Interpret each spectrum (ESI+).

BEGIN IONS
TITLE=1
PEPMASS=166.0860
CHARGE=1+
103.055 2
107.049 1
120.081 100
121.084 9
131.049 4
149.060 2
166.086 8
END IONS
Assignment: C9H11NO2, seen as [M+H]+. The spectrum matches Phenylalanine, NC(Cc1ccccc1)C(=O)O (MSI level 2). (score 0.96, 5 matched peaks). RT 422 s. CE 30.
Peak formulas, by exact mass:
  103.055 = C8H7+ (CH5NO2 lost)
  107.049 = C7H7O+ (C2H5NO lost)
  120.081 = C8H10N+ (CH2O2 lost)
  131.049 = C9H7O+ (H2O + NH3 lost)
  149.060 = C9H9O2+ (NH3 lost)
  166.086 = precursor

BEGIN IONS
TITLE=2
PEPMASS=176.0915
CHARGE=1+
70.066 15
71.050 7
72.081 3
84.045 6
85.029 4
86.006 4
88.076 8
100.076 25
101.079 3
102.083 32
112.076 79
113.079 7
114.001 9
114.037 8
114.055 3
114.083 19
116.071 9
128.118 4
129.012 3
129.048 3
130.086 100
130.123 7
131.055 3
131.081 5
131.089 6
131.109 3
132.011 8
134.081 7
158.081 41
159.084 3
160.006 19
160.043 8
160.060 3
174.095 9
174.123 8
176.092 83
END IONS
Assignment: Ion C7H14NO4+, likely [M+H]+ of C7H13NO4; structure open. (p = 0.98). RT 424 s. CE 30.
Peak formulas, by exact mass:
  70.066 = C4H8N+ (C3H6O4 lost)
  71.050 = C4H7O+ (C3H7NO3 lost)
  84.045 = C4H6NO+ (C3H8O3 lost)
  85.029 = C4H5O2+ (C3H9NO2 lost)
  88.076 = C4H10NO+ (C3H4O3 lost)
  100.076 = C5H10NO+ (C2H4O3 lost)
  112.076 = C6H10NO+ (CH2O2 + H2O lost)
  116.071 = C5H10NO2+ (C2H4O2 lost)
  130.086 = C6H12NO2+ (CH2O2 lost)
  134.081 = C5H12NO3+ (C2H2O lost)
  158.081 = C7H12NO3+ (H2O lost)
  176.092 = precursor
Ranked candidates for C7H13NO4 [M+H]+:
  2-(ethylamino)pentanedioic acid, CCNC(CCC(=O)O)C(=O)O (0.13)
  none of these (0.87)

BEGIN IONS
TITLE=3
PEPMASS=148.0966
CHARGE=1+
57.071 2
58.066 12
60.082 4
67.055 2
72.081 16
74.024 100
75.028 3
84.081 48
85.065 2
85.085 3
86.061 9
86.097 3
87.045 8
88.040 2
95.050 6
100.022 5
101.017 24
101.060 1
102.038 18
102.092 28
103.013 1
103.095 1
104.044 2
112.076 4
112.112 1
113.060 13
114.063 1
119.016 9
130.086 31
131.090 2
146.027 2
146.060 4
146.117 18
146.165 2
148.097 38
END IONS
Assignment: Ion formula C6H14NO3+; adduct and structure open. (p = 1.00). RT 414 s. CE 30.
Peak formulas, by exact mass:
  58.066 = C3H8N+ (C3H6O3 lost)
  72.081 = C4H10N+ (C2H4O3 lost)
  74.024 = C2H4NO2+ (C4H10O lost)
  84.081 = C5H10N+ (CH2O2 + H2O lost)
  86.061 = C4H8NO+ (C2H6O2 lost)
  87.045 = C4H7O2+ (C2H7NO lost)
  95.050 = C6H7O+ (2 H2O + NH3 lost)
  102.092 = C5H12NO+ (CH2O2 lost)
  112.076 = C6H10NO+ (2 H2O lost)
  113.060 = C6H9O2+ (H2O + NH3 lost)
  130.086 = C6H12NO2+ (H2O lost)
  148.097 = precursor

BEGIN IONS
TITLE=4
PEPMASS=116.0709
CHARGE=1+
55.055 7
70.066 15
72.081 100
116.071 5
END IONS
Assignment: Ion formula C5H10NO2+; adduct and structure open. (p = 1.00). RT 412 s. CE 30.
Peak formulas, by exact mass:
  55.055 = C4H7+ (CH3NO2 lost)
  70.066 = C4H8N+ (CH2O2 lost)
  72.081 = C4H10N+ (CO2 lost)
  116.071 = precursor

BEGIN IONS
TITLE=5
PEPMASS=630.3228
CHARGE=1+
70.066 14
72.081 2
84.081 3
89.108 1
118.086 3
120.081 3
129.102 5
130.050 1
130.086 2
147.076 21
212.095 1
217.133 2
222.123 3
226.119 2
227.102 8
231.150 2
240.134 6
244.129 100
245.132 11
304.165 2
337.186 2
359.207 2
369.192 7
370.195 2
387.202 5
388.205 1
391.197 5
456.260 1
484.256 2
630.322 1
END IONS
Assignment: Ion C30H44N7O8+, likely [M+H]+ of C30H43N7O8; structure open. Likely class: Polypeptides. (p = 0.97). RT 411 s. CE 30.
Peak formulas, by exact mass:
  70.066 = C4H8N+
  129.102 = C6H13N2O+
  147.076 = C5H11N2O3+
  227.102 = C10H15N2O4+
  240.134 = C11H18N3O3+
  244.129 = C10H18N3O4+
  391.197 = C19H27N4O5+
  630.322 = precursor
Ranked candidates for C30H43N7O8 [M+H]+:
  NCCCCC(NC(=O)C1CCC(=O)N1)C(=O)NC(Cc1ccccc1)C(=O)N1CCCC1C(=O)NC(CCC(N)=O)C(=O)O (in silico) (0.23)
  none of these (0.77)

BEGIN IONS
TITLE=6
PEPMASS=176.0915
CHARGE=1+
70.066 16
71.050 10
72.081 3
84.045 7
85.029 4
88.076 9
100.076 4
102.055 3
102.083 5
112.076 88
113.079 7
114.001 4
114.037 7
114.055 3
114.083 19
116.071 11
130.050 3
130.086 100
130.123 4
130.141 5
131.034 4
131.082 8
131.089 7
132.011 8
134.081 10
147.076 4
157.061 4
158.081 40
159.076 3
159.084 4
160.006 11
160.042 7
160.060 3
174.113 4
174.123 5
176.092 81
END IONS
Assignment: Ion C7H14NO4+, likely [M+H]+ of C7H13NO4; structure open. (p = 0.99). RT 412 s. CE 30.
Peak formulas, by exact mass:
  70.066 = C4H8N+ (C3H6O4 lost)
  71.050 = C4H7O+ (C3H7NO3 lost)
  84.045 = C4H6NO+ (C3H8O3 lost)
  85.029 = C4H5O2+ (C3H9NO2 lost)
  88.076 = C4H10NO+ (C3H4O3 lost)
  112.076 = C6H10NO+ (CH2O2 + H2O lost)
  116.071 = C5H10NO2+ (C2H4O2 lost)
  130.086 = C6H12NO2+ (CH2O2 lost)
  134.081 = C5H12NO3+ (C2H2O lost)
  158.081 = C7H12NO3+ (H2O lost)
  176.092 = precursor
Ranked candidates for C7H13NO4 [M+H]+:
  2-(ethylamino)pentanedioic acid, CCNC(CCC(=O)O)C(=O)O (0.13)
  none of these (0.87)

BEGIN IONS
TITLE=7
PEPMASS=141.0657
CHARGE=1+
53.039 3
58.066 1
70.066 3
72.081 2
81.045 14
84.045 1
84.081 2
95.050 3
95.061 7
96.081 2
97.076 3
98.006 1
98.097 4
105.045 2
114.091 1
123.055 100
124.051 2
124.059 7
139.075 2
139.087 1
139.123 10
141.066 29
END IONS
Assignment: Ion C6H9N2O2+, likely [M+H]+ of C6H8N2O2; structure open. (p = 0.92). RT 419 s. CE 30.
Peak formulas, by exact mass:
  81.045 = C4H5N2+ (C2H4O2 lost)
  95.061 = C5H7N2+ (CH2O2 lost)
  123.055 = C6H7N2O+ (H2O lost)
  141.066 = precursor
Ranked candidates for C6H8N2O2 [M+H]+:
  imidazole propionate, O=C(O)CCc1c[nH]cn1 (0.18)
  none of these (0.82)

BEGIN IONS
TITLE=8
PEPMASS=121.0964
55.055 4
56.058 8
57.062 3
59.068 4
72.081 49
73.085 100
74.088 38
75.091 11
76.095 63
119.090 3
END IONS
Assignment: Unassigned. RT 419 s. CE 30.

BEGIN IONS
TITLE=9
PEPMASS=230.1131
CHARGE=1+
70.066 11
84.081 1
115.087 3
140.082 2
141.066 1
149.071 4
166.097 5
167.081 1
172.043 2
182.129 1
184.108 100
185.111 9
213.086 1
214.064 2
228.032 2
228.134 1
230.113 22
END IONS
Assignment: Ion C9H16N3O4+, likely [M+H]+ of C9H15N3O4; structure open. (p = 0.89). RT 414 s. CE 30.
Peak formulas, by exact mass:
  70.066 = C4H8N+ (C5H8N2O4 lost)
  149.071 = C8H9N2O+ (CH7NO3 lost)
  166.097 = C8H12N3O+ (CH2O2 + H2O lost)
  184.108 = C8H14N3O2+ (CH2O2 lost)
  230.113 = precursor

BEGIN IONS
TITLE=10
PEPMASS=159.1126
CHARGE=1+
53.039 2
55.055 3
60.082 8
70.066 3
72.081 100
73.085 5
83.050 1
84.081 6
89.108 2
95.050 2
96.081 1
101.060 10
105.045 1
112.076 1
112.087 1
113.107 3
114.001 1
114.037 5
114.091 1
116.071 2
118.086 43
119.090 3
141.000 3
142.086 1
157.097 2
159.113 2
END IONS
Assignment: Ion formula C7H15N2O2+; adduct and structure open. Likely class: Carboxylic acids and derivatives. (p = 1.00). RT 415 s. CE 30.
Peak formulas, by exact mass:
  60.082 = C3H10N+ (C4H5NO2 lost)
  72.081 = C4H10N+ (C3H5NO2 lost)
  84.081 = C5H10N+ (C2H5NO2 lost)
  101.060 = C5H9O2+ (C2H6N2 lost)
  118.086 = C5H12NO2+ (C2H3N lost)
  159.113 = precursor

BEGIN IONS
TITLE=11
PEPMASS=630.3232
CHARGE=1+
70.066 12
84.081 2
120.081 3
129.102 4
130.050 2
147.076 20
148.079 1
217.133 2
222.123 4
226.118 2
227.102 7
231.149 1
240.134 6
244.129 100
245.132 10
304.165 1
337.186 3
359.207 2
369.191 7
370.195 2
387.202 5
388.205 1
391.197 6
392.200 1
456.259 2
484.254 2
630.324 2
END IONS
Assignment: Ion C30H44N7O8+, likely [M+H]+ of C30H43N7O8; structure open. (p = 0.98). RT 422 s. CE 30.
Peak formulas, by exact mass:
  70.066 = C4H8N+
  147.076 = C5H11N2O3+
  227.102 = C10H15N2O4+
  240.134 = C11H18N3O3+
  244.129 = C10H18N3O4+
  630.324 = precursor
Ranked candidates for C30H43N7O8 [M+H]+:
  NCCCCC(NC(=O)C1CCC(=O)N1)C(=O)NC(Cc1ccccc1)C(=O)N1CCCC1C(=O)NC(CCC(N)=O)C(=O)O (in silico) (0.23)
  none of these (0.77)

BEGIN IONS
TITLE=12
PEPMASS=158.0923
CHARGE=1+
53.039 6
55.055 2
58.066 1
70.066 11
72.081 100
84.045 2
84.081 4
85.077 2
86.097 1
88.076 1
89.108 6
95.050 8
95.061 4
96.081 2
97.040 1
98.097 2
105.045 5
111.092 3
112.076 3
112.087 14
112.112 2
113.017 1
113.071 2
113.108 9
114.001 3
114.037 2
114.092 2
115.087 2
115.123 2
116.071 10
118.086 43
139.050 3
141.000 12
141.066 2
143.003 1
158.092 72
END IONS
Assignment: Ion formula C6H12N3O2+; adduct and structure open. (p = 1.00). RT 423 s. CE 30.
Peak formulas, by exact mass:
  53.039 = C4H5+ (C2H7N3O2 lost)
  70.066 = C4H8N+ (C2H4N2O2 lost)
  72.081 = C4H10N+ (C2H2N2O2 lost)
  84.081 = C5H10N+ (CH2N2O2 lost)
  105.045 = C6H5N2+ (2 H2O + NH3 lost)
  112.087 = C5H10N3+ (CH2O2 lost)
  116.071 = C5H10NO2+ (CH2N2 lost)
  118.086 = C5H12NO2+ (CN2 lost)
  158.092 = precursor

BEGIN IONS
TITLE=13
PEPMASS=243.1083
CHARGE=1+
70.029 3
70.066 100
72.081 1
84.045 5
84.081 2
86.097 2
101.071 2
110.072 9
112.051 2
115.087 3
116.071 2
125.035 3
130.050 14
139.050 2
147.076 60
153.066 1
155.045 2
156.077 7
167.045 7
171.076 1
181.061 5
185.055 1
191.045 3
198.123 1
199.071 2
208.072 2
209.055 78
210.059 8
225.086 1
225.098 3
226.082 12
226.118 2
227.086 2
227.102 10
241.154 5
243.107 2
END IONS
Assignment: Ion formula C9H15N4O4+; adduct and structure open. Another ion of the same compound would help confirm this. (p = 0.95). RT 421 s. CE 30.
Peak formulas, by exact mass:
  70.066 = C4H8N+ (C5H7N3O4 lost)
  84.045 = C4H6NO+ (C5H9N3O3 lost)
  110.072 = C5H8N3+ (C4H7NO4 lost)
  130.050 = C5H8NO3+ (C4H7N3O lost)
  147.076 = C5H11N2O3+ (C4H4N2O lost)
  156.077 = C6H10N3O2+ (C3H5NO2 lost)
  167.045 = C7H7N2O3+ (C2H8N2O lost)
  181.061 = C8H9N2O3+ (CH6N2O lost)
  226.082 = C9H12N3O4+ (NH3 lost)
  243.107 = precursor

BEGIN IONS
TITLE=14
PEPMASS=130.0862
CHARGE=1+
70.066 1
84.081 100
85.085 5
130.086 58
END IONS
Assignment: Ion C6H12NO2+, likely [M+H]+ of C6H11NO2; structure open. (p = 0.97). RT 415 s. CE 30.
Peak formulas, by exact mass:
  84.081 = C5H10N+ (CH2O2 lost)
  130.086 = precursor

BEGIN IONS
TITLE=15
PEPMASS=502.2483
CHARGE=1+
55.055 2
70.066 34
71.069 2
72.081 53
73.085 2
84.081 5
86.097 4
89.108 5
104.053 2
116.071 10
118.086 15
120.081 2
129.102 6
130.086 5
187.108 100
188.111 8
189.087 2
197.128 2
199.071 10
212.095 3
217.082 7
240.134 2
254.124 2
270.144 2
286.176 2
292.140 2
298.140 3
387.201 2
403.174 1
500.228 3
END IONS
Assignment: Ion C21H36N5O9+, likely [M+H]+ of C21H35N5O9; structure open. (p = 0.96). RT 418 s. CE 30.
Peak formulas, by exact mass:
  70.066 = C4H8N+
  72.081 = C4H10N+
  84.081 = C5H10N+
  89.108 = C4H13N2+
  116.071 = C5H10NO2+
  118.086 = C5H12NO2+
  129.102 = C6H13N2O+
  130.086 = C6H12NO2+
  187.108 = C8H15N2O3+
  199.071 = C8H11N2O4+
  217.082 = C8H13N2O5+

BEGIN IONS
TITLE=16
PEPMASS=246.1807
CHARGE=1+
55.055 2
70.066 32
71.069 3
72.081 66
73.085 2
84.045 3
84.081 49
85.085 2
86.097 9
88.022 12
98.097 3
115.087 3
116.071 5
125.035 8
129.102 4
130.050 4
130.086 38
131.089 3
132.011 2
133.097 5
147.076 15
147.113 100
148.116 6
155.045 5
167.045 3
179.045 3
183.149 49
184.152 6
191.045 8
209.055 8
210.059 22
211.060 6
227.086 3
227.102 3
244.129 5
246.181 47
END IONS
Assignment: Ion C11H24N3O3+, likely [M+H]+ of C11H23N3O3; structure open. (p = 0.97). RT 412 s. CE 30.
Peak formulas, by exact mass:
  70.066 = C4H8N+ (C7H16N2O3 lost)
  72.081 = C4H10N+ (C7H14N2O3 lost)
  84.081 = C5H10N+ (C6H14N2O3 lost)
  86.097 = C5H12N+ (C6H12N2O3 lost)
  116.071 = C5H10NO2+ (C6H14N2O lost)
  125.035 = C5H5N2O2+ (C6H19NO lost)
  130.086 = C6H12NO2+ (C5H12N2O lost)
  133.097 = C5H13N2O2+ (C6H11NO lost)
  147.076 = C5H11N2O3+ (C6H13N lost)
  147.113 = C6H15N2O2+ (C5H9NO lost)
  183.149 = C10H19N2O+ (CH5NO2 lost)
  246.181 = precursor

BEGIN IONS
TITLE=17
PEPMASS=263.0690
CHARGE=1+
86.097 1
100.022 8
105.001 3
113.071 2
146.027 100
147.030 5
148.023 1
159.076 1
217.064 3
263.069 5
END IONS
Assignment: Ion C9H15N2O5S+, likely [M+H]+ of C9H14N2O5S; structure open. (p = 0.99). RT 421 s. CE 30.
Peak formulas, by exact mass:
  100.022 = C4H6NS+ (C5H9NO5 lost)
  146.027 = C5H8NO2S+ (C4H7NO3 lost)
  263.069 = precursor
Ranked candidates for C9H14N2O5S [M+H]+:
  CC(NC(=O)C1(C)NC(C(=O)O)CS1)C(=O)O (in silico) (0.19)
  none of these (0.81)

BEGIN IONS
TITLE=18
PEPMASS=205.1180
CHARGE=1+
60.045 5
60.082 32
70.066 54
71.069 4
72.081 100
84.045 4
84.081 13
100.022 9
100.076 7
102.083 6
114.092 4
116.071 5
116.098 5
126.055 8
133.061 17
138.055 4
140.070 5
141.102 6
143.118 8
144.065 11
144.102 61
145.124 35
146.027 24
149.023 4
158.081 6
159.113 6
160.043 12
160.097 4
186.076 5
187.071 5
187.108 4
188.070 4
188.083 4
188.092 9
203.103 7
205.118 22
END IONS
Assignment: Ion formula C8H17N2O4+; adduct and structure open. (p = 0.97). RT 424 s. CE 30.
Peak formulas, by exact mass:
  60.045 = C2H6NO+ (C6H11NO3 lost)
  60.082 = C3H10N+ (C5H7NO4 lost)
  70.066 = C4H8N+ (C4H9NO4 lost)
  72.081 = C4H10N+ (C4H7NO4 lost)
  84.081 = C5H10N+ (C3H7NO4 lost)
  100.076 = C5H10NO+ (C3H7NO3 lost)
  114.092 = C6H12NO+ (C2H5NO3 lost)
  116.071 = C5H10NO2+ (C3H7NO2 lost)
  126.055 = C6H8NO2+ (C2H9NO2 lost)
  133.061 = C4H9N2O3+ (C4H8O lost)
  140.070 = C7H10NO2+ (CH7NO2 lost)
  141.102 = C7H13N2O+ (CH2O2 + H2O lost)
  143.118 = C7H15N2O+ (CH2O3 lost)
  144.065 = C6H10NO3+ (C2H7NO lost)
  144.102 = C7H14NO2+ (CH3NO2 lost)
  158.081 = C7H12NO3+ (CH5NO lost)
  159.113 = C7H15N2O2+ (CH2O2 lost)
  160.097 = C7H14NO3+ (CH3NO lost)
  187.108 = C8H15N2O3+ (H2O lost)
  188.092 = C8H14NO4+ (NH3 lost)
  205.118 = precursor

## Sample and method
Source: Mus musculus gut microbiota
Instrument: Thermo Q Exactive Orbitrap
Dose: 4 g/L
Material: culture medium of fecal microbiota
Treatment: 13C-cellulose
Method: HILIC positive mode
Time: 24 h
This injection: matrix: Media
Study: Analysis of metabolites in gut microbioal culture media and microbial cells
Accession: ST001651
